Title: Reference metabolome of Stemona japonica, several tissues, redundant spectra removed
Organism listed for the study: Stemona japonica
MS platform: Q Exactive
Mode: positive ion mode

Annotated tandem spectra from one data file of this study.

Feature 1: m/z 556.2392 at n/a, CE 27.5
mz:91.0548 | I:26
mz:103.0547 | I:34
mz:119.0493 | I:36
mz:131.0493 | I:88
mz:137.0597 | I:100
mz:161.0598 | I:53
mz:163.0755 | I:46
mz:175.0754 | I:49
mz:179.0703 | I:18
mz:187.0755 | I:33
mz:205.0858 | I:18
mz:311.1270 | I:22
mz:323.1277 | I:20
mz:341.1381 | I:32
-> Composition C26H38NO12+; not identified further.
Fragment ions: 91.0548 = C7H7+; 103.0547 = C8H7+; 119.0493 = C8H7O+; 131.0493 = C9H7O+; 137.0597 = C8H9O2+; 161.0598 = C10H9O2+; 163.0755 = C10H11O2+; 175.0754 = C11H11O2+; 179.0703 = C10H11O3+; 187.0755 = C12H11O2+; 205.0858 = C12H13O3+

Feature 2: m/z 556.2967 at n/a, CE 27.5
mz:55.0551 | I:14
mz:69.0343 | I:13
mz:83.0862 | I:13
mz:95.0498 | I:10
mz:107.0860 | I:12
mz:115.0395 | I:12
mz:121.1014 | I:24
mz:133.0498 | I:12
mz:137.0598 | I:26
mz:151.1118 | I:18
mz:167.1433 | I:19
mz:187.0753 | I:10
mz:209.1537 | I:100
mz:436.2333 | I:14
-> Composition C24H46NO13+; not identified further.
Fragment ions: 55.0551 = C4H7+; 69.0343 = C4H5O+; 83.0862 = C6H11+; 95.0498 = C6H7O+; 107.0860 = C8H11+; 115.0395 = C5H7O3+; 121.1014 = C9H13+; 133.0498 = C5H9O4+; 137.0598 = C8H9O2+; 151.1118 = C10H15O+; 167.1433 = C11H19O+; 187.0753 = C12H11O2+; 209.1537 = C13H21O2+; 436.2333 = C23H34NO7+ (loss of CH12O6)

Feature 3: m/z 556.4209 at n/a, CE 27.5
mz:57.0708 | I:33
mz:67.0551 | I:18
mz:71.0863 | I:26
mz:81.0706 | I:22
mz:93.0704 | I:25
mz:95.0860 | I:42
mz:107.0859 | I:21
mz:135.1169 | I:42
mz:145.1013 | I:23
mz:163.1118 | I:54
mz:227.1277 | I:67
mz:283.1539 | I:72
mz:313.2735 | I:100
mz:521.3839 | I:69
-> C31H58NO7+; most likely C31H54O7 as [M+NH4]+. No structure assigned. Class: Glycerolipids.
Fragment ions: 57.0708 = C4H9+; 67.0551 = C5H7+; 71.0863 = C5H11+; 81.0706 = C6H9+; 93.0704 = C7H9+; 95.0860 = C7H11+; 107.0859 = C8H11+; 135.1169 = C10H15+; 145.1013 = C11H13+; 163.1118 = C11H15O+; 227.1277 = C12H19O4+; 283.1539 = C15H23O5+; 313.2735 = C19H37O3+; 521.3839 = C31H53O6+ (loss of H2O + NH3)

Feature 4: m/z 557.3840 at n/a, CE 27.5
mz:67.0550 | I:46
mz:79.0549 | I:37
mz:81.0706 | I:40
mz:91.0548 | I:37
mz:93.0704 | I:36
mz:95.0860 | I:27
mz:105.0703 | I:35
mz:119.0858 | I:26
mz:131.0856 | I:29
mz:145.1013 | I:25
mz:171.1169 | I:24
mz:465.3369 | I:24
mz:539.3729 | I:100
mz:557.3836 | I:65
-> Composition C34H53O6+; not identified further.
Fragment ions: 67.0550 = C5H7+; 79.0549 = C6H7+; 81.0706 = C6H9+; 91.0548 = C7H7+; 93.0704 = C7H9+; 95.0860 = C7H11+; 105.0703 = C8H9+; 119.0858 = C9H11+; 131.0856 = C10H11+; 145.1013 = C11H13+; 171.1169 = C13H15+; 465.3369 = C31H45O3+ (loss of C3H8O3); 539.3729 = C34H51O5+ (loss of H2O); 557.3836 = precursor

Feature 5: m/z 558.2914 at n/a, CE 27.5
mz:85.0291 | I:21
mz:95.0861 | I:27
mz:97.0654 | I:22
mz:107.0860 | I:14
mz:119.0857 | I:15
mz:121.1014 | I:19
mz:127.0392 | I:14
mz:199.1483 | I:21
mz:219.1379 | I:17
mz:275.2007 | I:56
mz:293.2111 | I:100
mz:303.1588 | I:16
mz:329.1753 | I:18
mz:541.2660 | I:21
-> C27H44NO11+; most likely C27H40O11 as [M+NH4]+. No structure assigned.
Fragment ions: 85.0291 = C4H5O2+; 95.0861 = C7H11+; 97.0654 = C6H9O+; 107.0860 = C8H11+; 119.0857 = C9H11+; 121.1014 = C9H13+; 127.0392 = C6H7O3+; 199.1483 = C15H19+; 219.1379 = C14H19O2+; 275.2007 = C18H27O2+; 293.2111 = C18H29O3+; 303.1588 = C18H23O4+; 541.2660 = C27H41O11+ (loss of NH3)

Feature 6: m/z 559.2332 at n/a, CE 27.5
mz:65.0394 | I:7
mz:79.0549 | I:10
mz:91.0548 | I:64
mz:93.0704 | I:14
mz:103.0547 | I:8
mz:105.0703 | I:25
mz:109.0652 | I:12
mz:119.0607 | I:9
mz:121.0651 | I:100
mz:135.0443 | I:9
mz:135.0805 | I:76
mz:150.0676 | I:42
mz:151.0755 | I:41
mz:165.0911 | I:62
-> Precursor ion composition C33H35O8+; no structure assigned.
Fragment ions: 65.0394 = C5H5+; 79.0549 = C6H7+; 91.0548 = C7H7+; 93.0704 = C7H9+; 103.0547 = C8H7+; 105.0703 = C8H9+; 109.0652 = C7H9O+; 121.0651 = C8H9O+; 135.0443 = C8H7O2+; 135.0805 = C9H11O+; 150.0676 = C9H10O2+•; 151.0755 = C9H11O2+; 165.0911 = C10H13O2+

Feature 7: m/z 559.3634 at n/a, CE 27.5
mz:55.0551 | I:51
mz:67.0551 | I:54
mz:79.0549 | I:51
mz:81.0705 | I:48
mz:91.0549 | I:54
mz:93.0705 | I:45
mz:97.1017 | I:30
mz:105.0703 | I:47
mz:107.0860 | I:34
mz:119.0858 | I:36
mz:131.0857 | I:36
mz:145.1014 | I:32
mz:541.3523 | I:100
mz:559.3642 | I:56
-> Composition C33H51O7+; not identified further.
Fragment ions: 55.0551 = C4H7+; 67.0551 = C5H7+; 79.0549 = C6H7+; 81.0705 = C6H9+; 91.0549 = C7H7+; 93.0705 = C7H9+; 97.1017 = C7H13+; 105.0703 = C8H9+; 107.0860 = C8H11+; 119.0858 = C9H11+; 131.0857 = C10H11+; 145.1014 = C11H13+; 541.3523 = C33H49O6+ (loss of H2O); 559.3642 = precursor

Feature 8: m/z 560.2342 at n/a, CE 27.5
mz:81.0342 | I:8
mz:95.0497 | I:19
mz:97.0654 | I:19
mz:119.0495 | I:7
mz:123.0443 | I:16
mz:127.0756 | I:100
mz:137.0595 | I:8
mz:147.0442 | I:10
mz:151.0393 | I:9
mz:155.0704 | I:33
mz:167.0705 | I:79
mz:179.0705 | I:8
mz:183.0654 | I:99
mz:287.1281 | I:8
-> C25H38NO13+; most likely C25H34O13 as [M+NH4]+. No structure assigned.
Fragment ions: 81.0342 = C5H5O+; 95.0497 = C6H7O+; 97.0654 = C6H9O+; 119.0495 = C8H7O+; 123.0443 = C7H7O2+; 127.0756 = C7H11O2+; 137.0595 = C8H9O2+; 147.0442 = C9H7O2+; 151.0393 = C8H7O3+; 155.0704 = C8H11O3+; 167.0705 = C9H11O3+; 179.0705 = C10H11O3+; 183.0654 = C9H11O4+; 287.1281 = C17H19O4+

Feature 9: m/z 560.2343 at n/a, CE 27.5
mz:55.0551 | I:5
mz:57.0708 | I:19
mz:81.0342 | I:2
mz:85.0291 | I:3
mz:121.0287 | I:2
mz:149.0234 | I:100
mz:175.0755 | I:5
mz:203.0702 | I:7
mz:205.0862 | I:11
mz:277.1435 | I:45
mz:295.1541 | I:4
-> C25H38NO13+; most likely C25H34O13 as [M+NH4]+. No structure assigned.
Fragment ions: 55.0551 = C4H7+; 57.0708 = C4H9+; 149.0234 = C8H5O3+; 175.0755 = C11H11O2+; 203.0702 = C12H11O3+; 205.0862 = C12H13O3+; 277.1435 = C16H21O4+; 295.1541 = C16H23O5+

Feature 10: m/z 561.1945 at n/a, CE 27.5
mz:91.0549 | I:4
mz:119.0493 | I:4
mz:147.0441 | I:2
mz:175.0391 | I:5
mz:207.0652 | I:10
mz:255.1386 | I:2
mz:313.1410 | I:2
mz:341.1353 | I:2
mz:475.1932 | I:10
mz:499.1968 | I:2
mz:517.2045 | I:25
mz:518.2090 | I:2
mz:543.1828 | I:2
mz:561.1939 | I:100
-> C26H34NaO12+; most likely C26H34O12 as [M+Na]+. No structure assigned.
Fragment ions: 91.0549 = C7H7+; 119.0493 = C8H7O+; 147.0441 = C9H7O2+; 175.0391 = C10H7O3+; 207.0652 = C11H11O4+; 255.1386 = C17H19O2+; 313.1410 = C17H22NaO4+; 341.1353 = C18H22NaO5+; 475.1932 = C23H32NaO9+ (loss of C3H2O3); 517.2045 = C25H34NaO10+ (loss of CO2); 543.1828 = C26H32NaO11+ (loss of H2O); 561.1939 = precursor

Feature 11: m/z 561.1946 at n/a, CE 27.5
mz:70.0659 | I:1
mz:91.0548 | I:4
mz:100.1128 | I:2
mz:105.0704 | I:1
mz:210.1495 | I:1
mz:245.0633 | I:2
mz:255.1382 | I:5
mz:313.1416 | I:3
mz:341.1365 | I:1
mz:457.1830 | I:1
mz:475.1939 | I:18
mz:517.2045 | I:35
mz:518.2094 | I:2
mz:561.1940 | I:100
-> C26H34NaO12+; most likely C26H34O12 as [M+Na]+. No structure assigned.
Fragment ions: 91.0548 = C7H7+; 245.0633 = C8H14NaO7+; 255.1382 = C17H19O2+; 313.1416 = C17H22NaO4+; 457.1830 = C23H30NaO8+ (loss of C3H4O4); 475.1939 = C23H32NaO9+ (loss of C3H2O3); 517.2045 = C25H34NaO10+ (loss of CO2); 561.1940 = precursor

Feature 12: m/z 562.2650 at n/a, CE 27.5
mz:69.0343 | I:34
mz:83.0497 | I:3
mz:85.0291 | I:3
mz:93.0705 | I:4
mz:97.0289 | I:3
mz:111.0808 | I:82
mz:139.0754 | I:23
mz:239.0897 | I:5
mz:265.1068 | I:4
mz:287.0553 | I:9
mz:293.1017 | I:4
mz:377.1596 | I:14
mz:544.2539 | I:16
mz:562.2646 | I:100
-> Composition C29H40NO10+; not identified further.
Fragment ions: 69.0343 = C4H5O+; 83.0497 = C5H7O+; 93.0705 = C7H9+; 111.0808 = C7H11O+; 139.0754 = C8H11O2+; 265.1068 = C14H17O5+; 287.0553 = C15H11O6+; 293.1017 = C15H17O6+; 377.1596 = C20H25O7+ (loss of C9H15NO3); 544.2539 = C29H38NO9+ (loss of H2O); 562.2646 = precursor

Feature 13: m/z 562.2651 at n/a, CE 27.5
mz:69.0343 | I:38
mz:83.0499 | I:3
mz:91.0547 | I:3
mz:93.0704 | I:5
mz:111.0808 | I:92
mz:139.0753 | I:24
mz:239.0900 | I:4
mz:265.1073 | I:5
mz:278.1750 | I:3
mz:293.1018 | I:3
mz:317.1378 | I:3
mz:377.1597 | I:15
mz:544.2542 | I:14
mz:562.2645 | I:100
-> Composition C29H40NO10+; not identified further.
Fragment ions: 69.0343 = C4H5O+; 93.0704 = C7H9+; 111.0808 = C7H11O+; 139.0753 = C8H11O2+; 265.1073 = C14H17O5+; 377.1597 = C20H25O7+ (loss of C9H15NO3); 544.2542 = C29H38NO9+ (loss of H2O); 562.2645 = precursor

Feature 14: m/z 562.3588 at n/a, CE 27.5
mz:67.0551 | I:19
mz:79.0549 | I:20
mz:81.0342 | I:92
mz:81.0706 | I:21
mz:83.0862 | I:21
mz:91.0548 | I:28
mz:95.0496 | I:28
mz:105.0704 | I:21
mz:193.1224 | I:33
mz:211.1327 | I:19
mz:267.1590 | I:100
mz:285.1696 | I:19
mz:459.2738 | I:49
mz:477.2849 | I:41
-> C28H52NO10+; most likely C28H48O10 as [M+NH4]+. No structure assigned.
Fragment ions: 67.0551 = C5H7+; 79.0549 = C6H7+; 81.0342 = C5H5O+; 81.0706 = C6H9+; 83.0862 = C6H11+; 91.0548 = C7H7+; 95.0496 = C6H7O+; 105.0704 = C8H9+; 193.1224 = C12H17O2+; 211.1327 = C12H19O3+; 267.1590 = C15H23O4+; 285.1696 = C15H25O5+; 459.2738 = C27H39O6+ (loss of CH13NO4); 477.2849 = C27H41O7+ (loss of CH11NO3)

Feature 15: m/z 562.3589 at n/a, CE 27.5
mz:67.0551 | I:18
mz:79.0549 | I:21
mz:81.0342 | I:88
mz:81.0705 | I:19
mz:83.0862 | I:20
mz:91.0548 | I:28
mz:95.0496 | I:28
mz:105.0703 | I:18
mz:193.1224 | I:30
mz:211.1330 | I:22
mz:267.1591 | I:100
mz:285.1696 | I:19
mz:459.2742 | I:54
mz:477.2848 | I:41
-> C28H52NO10+; most likely C28H48O10 as [M+NH4]+. No structure assigned.
Fragment ions: 67.0551 = C5H7+; 79.0549 = C6H7+; 81.0342 = C5H5O+; 81.0705 = C6H9+; 83.0862 = C6H11+; 91.0548 = C7H7+; 95.0496 = C6H7O+; 105.0703 = C8H9+; 193.1224 = C12H17O2+; 211.1330 = C12H19O3+; 267.1591 = C15H23O4+; 285.1696 = C15H25O5+; 459.2742 = C27H39O6+ (loss of CH13NO4); 477.2848 = C27H41O7+ (loss of CH11NO3)

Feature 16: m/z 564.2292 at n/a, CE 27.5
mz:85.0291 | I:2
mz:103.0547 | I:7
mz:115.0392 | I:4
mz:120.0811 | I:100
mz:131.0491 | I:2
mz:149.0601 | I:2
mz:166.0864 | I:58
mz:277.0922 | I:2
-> Formula only (level 4): ion C24H38NO14+; adduct uncertain.
Fragment ions: 103.0547 = C8H7+; 115.0392 = C5H7O3+; 166.0864 = C9H12NO2+

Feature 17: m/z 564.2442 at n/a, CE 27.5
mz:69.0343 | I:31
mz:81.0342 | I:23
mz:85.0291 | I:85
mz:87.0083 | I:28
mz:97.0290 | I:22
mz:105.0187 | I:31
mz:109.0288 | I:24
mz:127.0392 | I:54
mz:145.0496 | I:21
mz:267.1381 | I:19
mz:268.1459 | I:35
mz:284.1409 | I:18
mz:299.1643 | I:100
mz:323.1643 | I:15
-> C28H38NO11+; most likely C28H34O11 as [M+NH4]+. No structure assigned.
Fragment ions: 69.0343 = C4H5O+; 81.0342 = C5H5O+; 85.0291 = C4H5O2+; 87.0083 = C3H3O3+; 97.0290 = C5H5O2+; 105.0187 = C3H5O4+; 109.0288 = C6H5O2+; 127.0392 = C6H7O3+; 145.0496 = C6H9O4+; 267.1381 = C18H19O2+; 268.1459 = C18H20O2+•; 284.1409 = C18H20O3+•; 299.1643 = C19H23O3+; 323.1643 = C21H23O3+

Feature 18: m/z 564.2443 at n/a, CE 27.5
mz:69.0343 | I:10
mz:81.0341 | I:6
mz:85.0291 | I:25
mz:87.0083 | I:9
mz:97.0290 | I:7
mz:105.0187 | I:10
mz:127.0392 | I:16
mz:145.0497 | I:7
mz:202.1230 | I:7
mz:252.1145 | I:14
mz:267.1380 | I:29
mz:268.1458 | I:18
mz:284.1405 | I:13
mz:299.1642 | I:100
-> C28H38NO11+; most likely C28H34O11 as [M+NH4]+. No structure assigned.
Fragment ions: 69.0343 = C4H5O+; 81.0341 = C5H5O+; 85.0291 = C4H5O2+; 87.0083 = C3H3O3+; 97.0290 = C5H5O2+; 105.0187 = C3H5O4+; 127.0392 = C6H7O3+; 145.0497 = C6H9O4+; 202.1230 = C13H16NO+; 252.1145 = C17H16O2+•; 267.1380 = C18H19O2+; 268.1458 = C18H20O2+•; 284.1405 = C18H20O3+•; 299.1642 = C19H23O3+

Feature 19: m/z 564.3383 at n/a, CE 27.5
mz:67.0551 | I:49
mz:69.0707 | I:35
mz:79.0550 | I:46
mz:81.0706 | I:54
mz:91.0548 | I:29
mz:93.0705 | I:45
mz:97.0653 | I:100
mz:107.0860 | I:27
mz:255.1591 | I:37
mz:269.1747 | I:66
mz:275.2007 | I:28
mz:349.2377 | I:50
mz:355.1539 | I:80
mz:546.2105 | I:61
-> C27H50NO11+; most likely C27H46O11 as [M+NH4]+. No structure assigned.
Fragment ions: 67.0551 = C5H7+; 69.0707 = C5H9+; 79.0550 = C6H7+; 81.0706 = C6H9+; 91.0548 = C7H7+; 93.0705 = C7H9+; 97.0653 = C6H9O+; 107.0860 = C8H11+; 255.1591 = C14H23O4+; 269.1747 = C15H25O4+; 275.2007 = C18H27O2+

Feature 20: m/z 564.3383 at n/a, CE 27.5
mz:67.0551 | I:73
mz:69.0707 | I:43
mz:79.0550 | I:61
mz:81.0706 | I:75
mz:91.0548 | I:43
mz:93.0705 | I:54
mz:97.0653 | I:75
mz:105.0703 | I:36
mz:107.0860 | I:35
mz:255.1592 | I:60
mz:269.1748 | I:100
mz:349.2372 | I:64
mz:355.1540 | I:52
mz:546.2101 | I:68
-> C27H50NO11+; most likely C27H46O11 as [M+NH4]+. No structure assigned.
Fragment ions: 67.0551 = C5H7+; 69.0707 = C5H9+; 79.0550 = C6H7+; 81.0706 = C6H9+; 91.0548 = C7H7+; 93.0705 = C7H9+; 97.0653 = C6H9O+; 105.0703 = C8H9+; 107.0860 = C8H11+; 255.1592 = C14H23O4+; 269.1748 = C15H25O4+

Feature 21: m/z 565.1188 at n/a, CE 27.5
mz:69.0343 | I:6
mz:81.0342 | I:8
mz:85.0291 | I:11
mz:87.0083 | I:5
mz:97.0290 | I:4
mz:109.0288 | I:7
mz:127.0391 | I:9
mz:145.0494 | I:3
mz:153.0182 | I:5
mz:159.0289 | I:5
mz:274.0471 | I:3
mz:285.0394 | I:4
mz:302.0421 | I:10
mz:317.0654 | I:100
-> Isorhamnetin 3-(6''-malonylglucoside), COc1cc(-c2oc3cc(O)cc(O)c3c(=O)c2OC2OC(COC(=O)CC(=O)O)C(O)C(O)C2O)ccc1O or a close isomer (C25H24O15, [M+H]+).
Fragment ions: 69.0343 = C4H5O+; 81.0342 = C5H5O+; 85.0291 = C4H5O2+; 87.0083 = C3H3O3+; 97.0290 = C5H5O2+; 109.0288 = C6H5O2+; 127.0391 = C6H7O3+; 153.0182 = C7H5O4+; 159.0289 = C6H7O5+; 302.0421 = C15H10O7+•; 317.0654 = C16H13O7+
Possible structures for C25H24O15 [M+H]+ (probability): Isorhamnetin 3-(6''-malonylglucoside), COc1cc(-c2oc3cc(O)cc(O)c3c(=O)c2OC2OC(COC(=O)CC(=O)O)C(O)C(O)C2O)ccc1O, p=0.49; none of these, p=0.51

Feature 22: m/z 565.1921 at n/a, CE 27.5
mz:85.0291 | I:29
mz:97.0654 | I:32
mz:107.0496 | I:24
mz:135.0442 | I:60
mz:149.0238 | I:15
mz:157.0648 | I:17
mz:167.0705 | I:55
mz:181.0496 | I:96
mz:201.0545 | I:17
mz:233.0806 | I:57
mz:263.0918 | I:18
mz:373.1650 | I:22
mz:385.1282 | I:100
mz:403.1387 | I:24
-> C27H33O13+; most likely C27H32O13 as [M+H]+. No structure assigned. Class: Lignan glycosides.
Fragment ions: 85.0291 = C4H5O2+; 97.0654 = C6H9O+; 107.0496 = C7H7O+; 135.0442 = C8H7O2+; 149.0238 = C8H5O3+; 157.0648 = C11H9O+; 167.0705 = C9H11O3+; 181.0496 = C9H9O4+; 201.0545 = C12H9O3+; 233.0806 = C13H13O4+; 263.0918 = C14H15O5+; 373.1650 = C21H25O6+ (loss of C6H8O7); 385.1282 = C21H21O7+ (loss of C6H12O6); 403.1387 = C21H23O8+ (loss of C6H10O5)

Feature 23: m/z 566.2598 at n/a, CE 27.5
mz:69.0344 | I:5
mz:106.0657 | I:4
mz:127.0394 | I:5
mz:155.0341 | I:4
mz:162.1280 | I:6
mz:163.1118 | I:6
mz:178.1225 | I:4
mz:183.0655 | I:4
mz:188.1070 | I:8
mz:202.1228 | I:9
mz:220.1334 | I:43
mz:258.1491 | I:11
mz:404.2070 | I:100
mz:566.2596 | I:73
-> C28H40NO11+; most likely C28H39NO11 as [M+H]+. No structure assigned.
Fragment ions: 69.0344 = C4H5O+; 127.0394 = C6H7O3+; 155.0341 = C7H7O4+; 162.1280 = C11H16N+; 163.1118 = C11H15O+; 178.1225 = C11H16NO+; 188.1070 = C12H14NO+; 202.1228 = C13H16NO+; 220.1334 = C13H18NO2+; 258.1491 = C16H20NO2+; 404.2070 = C22H30NO6+ (loss of C6H10O5); 566.2596 = precursor
Possible structures for C28H39NO11 [M+H]+ (probability): COC1=C(C)C(=O)OC1=C1OC23OC4CC(C2C1C)N1CCC3C41CCCCOC1OC(CO)C(O)C(O)C1O (in silico), p=0.07; CCC=CC12C3CC4C5C(C)C(C6OC(=O)C(C)=C6OC)OC5(O3)C1CC(OC1OC(CO)C(O)C(O)C1O)N42 (in silico), p=0.05; none of these, p=0.88

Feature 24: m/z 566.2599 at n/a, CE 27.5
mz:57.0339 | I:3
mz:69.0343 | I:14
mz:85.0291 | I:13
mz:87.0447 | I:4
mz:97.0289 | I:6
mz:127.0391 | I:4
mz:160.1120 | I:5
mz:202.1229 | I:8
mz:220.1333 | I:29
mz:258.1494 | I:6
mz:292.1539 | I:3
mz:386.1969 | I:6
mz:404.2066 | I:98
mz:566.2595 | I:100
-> C28H40NO11+; most likely C28H39NO11 as [M+H]+. No structure assigned.
Fragment ions: 69.0343 = C4H5O+; 85.0291 = C4H5O2+; 97.0289 = C5H5O2+; 160.1120 = C11H14N+; 202.1229 = C13H16NO+; 220.1333 = C13H18NO2+; 258.1494 = C16H20NO2+; 386.1969 = C22H28NO5+ (loss of C6H12O6); 404.2066 = C22H30NO6+ (loss of C6H10O5); 566.2595 = precursor

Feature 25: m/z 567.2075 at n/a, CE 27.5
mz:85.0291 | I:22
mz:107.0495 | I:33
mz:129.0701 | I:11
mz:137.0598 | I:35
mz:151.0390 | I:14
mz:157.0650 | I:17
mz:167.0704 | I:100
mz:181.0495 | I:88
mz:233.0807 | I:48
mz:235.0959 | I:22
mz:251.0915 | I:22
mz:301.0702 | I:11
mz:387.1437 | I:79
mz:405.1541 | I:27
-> Composition C27H35O13+; not identified further. Class: Lignan glycosides.
Fragment ions: 85.0291 = C4H5O2+; 107.0495 = C7H7O+; 129.0701 = C10H9+; 137.0598 = C8H9O2+; 151.0390 = C8H7O3+; 157.0650 = C11H9O+; 167.0704 = C9H11O3+; 181.0495 = C9H9O4+; 233.0807 = C13H13O4+; 235.0959 = C13H15O4+; 251.0915 = C13H15O5+; 301.0702 = C16H13O6+; 387.1437 = C21H23O7+ (loss of C6H12O6); 405.1541 = C21H25O8+ (loss of C6H10O5)

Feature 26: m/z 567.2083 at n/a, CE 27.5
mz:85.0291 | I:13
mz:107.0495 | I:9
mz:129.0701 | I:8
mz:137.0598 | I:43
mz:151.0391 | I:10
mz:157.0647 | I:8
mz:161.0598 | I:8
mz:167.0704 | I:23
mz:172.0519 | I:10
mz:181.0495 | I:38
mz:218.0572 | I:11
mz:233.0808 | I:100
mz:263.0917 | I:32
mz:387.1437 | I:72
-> C27H35O13+; most likely C27H34O13 as [M+H]+. No structure assigned. Class: Lignan glycosides.
Fragment ions: 85.0291 = C4H5O2+; 107.0495 = C7H7O+; 129.0701 = C10H9+; 137.0598 = C8H9O2+; 151.0391 = C8H7O3+; 157.0647 = C11H9O+; 161.0598 = C10H9O2+; 167.0704 = C9H11O3+; 181.0495 = C9H9O4+; 218.0572 = C12H10O4+•; 233.0808 = C13H13O4+; 263.0917 = C14H15O5+; 387.1437 = C21H23O7+ (loss of C6H12O6)
Possible structures for C27H34O13 [M+H]+ (probability): Fraxiresinol 1-O-glucoside, COc1cc(C2OCC3(OC4OC(CO)C(O)C(O)C4O)C(c4cc(OC)c(O)c(OC)c4)OCC23)ccc1O, p=0.19; COc1cc(CC2C(=O)OCC2C(O)c2cc(OC)c(OC3OC(CO)C(O)C(O)C3O)c(OC)c2)ccc1O, p=0.03; none of these, p=0.78

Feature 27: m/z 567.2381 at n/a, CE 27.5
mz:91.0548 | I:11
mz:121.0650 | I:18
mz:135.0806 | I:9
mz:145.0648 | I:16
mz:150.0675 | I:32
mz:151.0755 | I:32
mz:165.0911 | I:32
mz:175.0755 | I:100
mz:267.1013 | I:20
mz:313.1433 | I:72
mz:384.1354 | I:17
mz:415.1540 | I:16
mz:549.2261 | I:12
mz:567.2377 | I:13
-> Tentative composition C35H35O7+.
Fragment ions: 91.0548 = C7H7+; 121.0650 = C8H9O+; 135.0806 = C9H11O+; 145.0648 = C10H9O+; 150.0675 = C9H10O2+•; 151.0755 = C9H11O2+; 165.0911 = C10H13O2+; 175.0755 = C11H11O2+; 267.1013 = C17H15O3+; 313.1433 = C19H21O4+; 384.1354 = C25H20O4+•; 415.1540 = C26H23O5+ (loss of C9H12O2); 549.2261 = C35H33O6+ (loss of H2O); 567.2377 = precursor

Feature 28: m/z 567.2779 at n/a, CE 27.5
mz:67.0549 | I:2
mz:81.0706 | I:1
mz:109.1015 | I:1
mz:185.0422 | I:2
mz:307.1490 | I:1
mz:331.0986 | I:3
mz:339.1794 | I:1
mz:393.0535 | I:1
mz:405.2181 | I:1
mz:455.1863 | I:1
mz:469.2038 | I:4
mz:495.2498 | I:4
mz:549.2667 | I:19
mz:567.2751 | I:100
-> C27H44NaO11+; most likely C27H44O11 as [M+Na]+. No structure assigned.
Fragment ions: 67.0549 = C5H7+; 81.0706 = C6H9+; 109.1015 = C8H13+; 185.0422 = C6H10NaO5+; 307.1490 = C24H19+; 339.1794 = C18H27O6+; 469.2038 = C21H34NaO10+ (loss of C6H10O); 549.2667 = C27H42NaO10+ (loss of H2O); 567.2751 = precursor

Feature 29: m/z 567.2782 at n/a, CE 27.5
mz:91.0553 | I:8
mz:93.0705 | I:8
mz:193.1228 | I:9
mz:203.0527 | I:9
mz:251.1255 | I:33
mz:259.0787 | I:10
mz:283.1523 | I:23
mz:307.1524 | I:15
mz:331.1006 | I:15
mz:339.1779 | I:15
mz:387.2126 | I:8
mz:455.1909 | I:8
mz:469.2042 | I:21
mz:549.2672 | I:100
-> C27H44NaO11+; most likely C27H44O11 as [M+Na]+. No structure assigned.
Fragment ions: 93.0705 = C7H9+; 193.1228 = C12H17O2+; 203.0527 = C6H12NaO6+; 251.1255 = C12H20NaO4+; 259.0787 = C9H16NaO7+; 283.1523 = C13H24NaO5+; 307.1524 = C15H24NaO5+; 331.1006 = C12H20NaO9+; 339.1779 = C16H28NaO6+; 455.1909 = C22H31O10+ (loss of C5H13NaO); 469.2042 = C21H34NaO10+ (loss of C6H10O); 549.2672 = C27H42NaO10+ (loss of H2O)

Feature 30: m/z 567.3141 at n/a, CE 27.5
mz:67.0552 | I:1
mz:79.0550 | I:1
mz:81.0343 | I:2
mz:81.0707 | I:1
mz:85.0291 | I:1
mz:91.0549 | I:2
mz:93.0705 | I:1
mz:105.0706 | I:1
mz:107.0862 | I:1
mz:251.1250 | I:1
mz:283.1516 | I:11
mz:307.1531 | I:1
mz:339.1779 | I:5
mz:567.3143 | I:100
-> C28H48NaO10+; most likely C28H48O10 as [M+Na]+. No structure assigned.
Fragment ions: 67.0552 = C5H7+; 79.0550 = C6H7+; 81.0343 = C5H5O+; 81.0707 = C6H9+; 85.0291 = C4H5O2+; 91.0549 = C7H7+; 93.0705 = C7H9+; 105.0706 = C8H9+; 107.0862 = C8H11+; 251.1250 = C12H20NaO4+; 283.1516 = C13H24NaO5+; 307.1531 = C17H23O5+; 339.1779 = C16H28NaO6+; 567.3143 = precursor

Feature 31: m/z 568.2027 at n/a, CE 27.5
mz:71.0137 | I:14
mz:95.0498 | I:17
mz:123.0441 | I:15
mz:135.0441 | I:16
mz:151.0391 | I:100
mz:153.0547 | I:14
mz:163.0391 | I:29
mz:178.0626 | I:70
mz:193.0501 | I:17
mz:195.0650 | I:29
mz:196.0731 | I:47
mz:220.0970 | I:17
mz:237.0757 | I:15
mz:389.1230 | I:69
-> C26H34NO13+; most likely C26H30O13 as [M+NH4]+. No structure assigned.
Fragment ions: 71.0137 = C3H3O2+; 95.0498 = C6H7O+; 123.0441 = C7H7O2+; 135.0441 = C8H7O2+; 151.0391 = C8H7O3+; 153.0547 = C8H9O3+; 163.0391 = C9H7O3+; 178.0626 = C10H10O3+•; 193.0501 = C10H9O4+; 195.0650 = C10H11O4+; 196.0731 = C10H12O4+•; 220.0970 = C12H14NO3+; 237.0757 = C12H13O5+; 389.1230 = C20H21O8+ (loss of C6H13NO5)
Possible structures for C26H30O13 [M+NH4]+ (probability): COc1cc(C2OCC3(O)C(c4ccc5c(c4)OCO5)OCC23O)ccc1OC1OC(CO)C(O)C(O)C1O (in silico), p=0.08; COc1cc(C=CC(=O)O)ccc1OC(CO)C(=O)c1ccc(OC2OC(CO)C(O)C(O)C2O)c(OC)c1 (in silico), p=0.04; none of these, p=0.88

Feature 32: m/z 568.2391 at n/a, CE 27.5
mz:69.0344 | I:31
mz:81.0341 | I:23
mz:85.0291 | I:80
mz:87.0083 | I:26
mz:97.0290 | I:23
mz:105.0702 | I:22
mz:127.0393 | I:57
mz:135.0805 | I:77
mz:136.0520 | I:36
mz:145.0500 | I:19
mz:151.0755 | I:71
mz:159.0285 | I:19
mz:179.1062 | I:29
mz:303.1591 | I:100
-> C27H38NO12+; most likely C27H34O12 as [M+NH4]+. No structure assigned.
Fragment ions: 69.0344 = C4H5O+; 81.0341 = C5H5O+; 85.0291 = C4H5O2+; 87.0083 = C3H3O3+; 97.0290 = C5H5O2+; 105.0702 = C8H9+; 127.0393 = C6H7O3+; 135.0805 = C9H11O+; 136.0520 = C8H8O2+•; 145.0500 = C6H9O4+; 151.0755 = C9H11O2+; 159.0285 = C6H7O5+; 179.1062 = C11H15O2+; 303.1591 = C18H23O4+

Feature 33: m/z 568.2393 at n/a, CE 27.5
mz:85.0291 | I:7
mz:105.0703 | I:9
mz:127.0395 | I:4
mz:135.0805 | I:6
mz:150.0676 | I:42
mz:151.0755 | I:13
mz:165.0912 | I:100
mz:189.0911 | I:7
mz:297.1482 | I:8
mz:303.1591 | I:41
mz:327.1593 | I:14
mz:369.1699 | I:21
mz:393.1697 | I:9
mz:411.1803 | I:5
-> C27H38NO12+; most likely C27H34O12 as [M+NH4]+. No structure assigned.
Fragment ions: 85.0291 = C4H5O2+; 105.0703 = C8H9+; 127.0395 = C6H7O3+; 135.0805 = C9H11O+; 150.0676 = C9H10O2+•; 151.0755 = C9H11O2+; 165.0912 = C10H13O2+; 189.0911 = C12H13O2+; 297.1482 = C19H21O3+; 303.1591 = C18H23O4+; 327.1593 = C20H23O4+; 369.1699 = C22H25O5+ (loss of C5H13NO7); 393.1697 = C24H25O5+ (loss of C3H13NO7); 411.1803 = C24H27O6+ (loss of C3H11NO6)
